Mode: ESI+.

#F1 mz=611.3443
126.089 4
166.089 2
180.101 7
194.082 4 C10H12NO3+
277.098 3
289.153 3
301.156 16 C17H21N2O3+
303.166 6 C12H23N4O5+
323.157 3
329.149 6
331.166 3
343.121 2
343.166 12 C19H23N2O4+
344.174 44
345.176 15
346.182 3
367.214 3
369.228 5
466.231 3
467.238 3
468.250 100 C26H34N3O5+ (C7H13NO2 lost)
469.253 30
470.256 7
486.261 7 C26H36N3O6+ (C7H11NO lost)
593.333 57 C33H45N4O6+ (H2O lost)
594.336 29
595.339 6
611.343 5 C33H47N4O7+ precursor
ID: Ion C33H47N4O7+, likely [M+H]+ of C33H46N4O7; structure open. Likely class: Tetrapyrroles and derivatives. Retention time: 241 s.
Structure candidates for C33H46N4O7 [M+H]+, most likely first: CCC1C(C=C2NC(Cc3[nH]c(CC4NC(=O)C(C(C)O)=C4C)c(C)c3CCC(=O)O)=C(CCC(=O)O)C2C)NC(=O)C1C, p=6%; CC=C1C(O)NC(Cc2[nH]c(C=c3[nH]c(=C(O)C4NC(=O)C(C)C4CC)c(C)c3CCC(=O)O)c(CCC(=O)O)c2C)C1C, p=6%; other, p=88%

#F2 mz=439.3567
95.086 12 C7H11+
107.086 11 C8H11+
109.102 9 C8H13+
119.085 17 C9H11+
121.100 18
123.043 12
123.116 9
133.101 13 C10H13+
135.119 14
147.119 19
149.134 18 C11H17+
161.133 13 C12H17+
167.111 9
175.151 9
181.083 9
189.166 60 C14H21+
190.166 11
191.179 50 C14H23+
192.182 12
193.124 8 C12H17O2+
201.164 24 C15H21+
203.180 100 C15H23+
204.183 16
205.196 16 C15H25+
215.181 8 C16H23+
249.185 10 C16H25O2+ (C14H22 lost)
253.105 10
267.124 9
ID: Composition C30H47O2+; not identified further. Likely class: Prenol lipids. Retention time: 461 s.

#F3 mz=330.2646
93.071 6 C7H9+
95.085 5 C7H11+
97.100 4
105.071 5 C8H9+
107.087 4
109.101 10 C8H13+
121.101 6 C9H13+
123.079 3
123.117 4 C9H15+
125.095 3
133.100 4
138.127 6
139.112 4 C9H15O+ (C9H21NO3 lost)
142.158 4
144.139 44 C8H18NO+ (C10H18O3 lost)
145.143 4
147.115 4
148.113 7 C10H14N+ (C8H22O4 lost)
149.095 6
166.122 45 C10H16NO+ (C8H20O3 lost)
167.107 6 C10H15O2+ (C8H21NO2 lost)
167.125 5
182.154 13 C11H20NO+ (C7H16O3 lost)
184.134 100 C10H18NO2+ (C8H18O2 lost)
185.137 7
200.164 6 C11H22NO2+ (C7H14O2 lost)
202.145 13 C10H20NO3+ (C8H16O lost)
277.217 3
ID: Ion C18H36NO4+, likely [M+H]+ of C18H35NO4; structure open. Retention time: 266 s.

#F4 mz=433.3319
93.069 3
95.086 4 C7H11+
105.067 4
121.100 4
131.087 4
133.099 4
147.118 11 C11H15+
159.116 7 C12H15+
161.134 14 C12H17+
162.138 4
173.134 5 C13H17+
185.135 4
187.149 4 C14H19+
209.078 3
253.197 9
255.210 100 C19H27+ (C8H18O4 lost)
256.214 16
271.208 5 C19H27O+ (C8H18O3 lost)
272.207 3
273.222 96 C19H29O+ (C8H16O3 lost)
274.227 20
285.257 4
351.186 4
357.279 6 C24H37O2+ (C3H8O2 lost)
413.306 4
415.322 18 C27H43O3+ (H2O lost)
416.326 5
433.332 8 C27H45O4+ precursor
ID: Composition C27H45O4+; not identified further. Retention time: 396 s.

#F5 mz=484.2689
88.040 8 C3H6NO2+
95.084 7
97.100 6 C7H13+
98.983 4 H4O4P+
107.051 10 C7H7O+
111.116 5 C8H15+
119.089 5
121.064 7 C8H9O+
123.042 5
123.116 9 C9H15+
155.010 8 C3H8O5P+
177.018 6
177.094 5
181.083 5
188.074 5
209.082 10 C11H13O4+
221.117 5 C13H17O3+
237.112 12
251.124 5
267.120 6
279.215 5
281.062 5
295.150 5
297.235 8
299.260 100 C18H35O3+ (C3H8NO6P lost)
300.261 17
312.258 6
379.226 10 C18H36O6P+ (C3H7NO3 lost)
ID: Composition C21H43NO9P+; not identified further. Likely class: Glycerophospholipids. Retention time: 356 s.

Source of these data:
Species: Rhinoceros unicornis
MS platform: maXis
Study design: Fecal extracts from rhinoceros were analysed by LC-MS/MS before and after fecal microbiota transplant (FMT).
Preparation in this study: Fecal samples extracted with standard methanol extraction; Bruker maXis Impact QTOF, C18 reversed-phase UHPLC, positive polarity LC-MS/MS.
Extract: methanol
Material: feces
Method: maXis C18 UHPLC positive
Data set: SD Zoo - Rhino FMT - Maxis
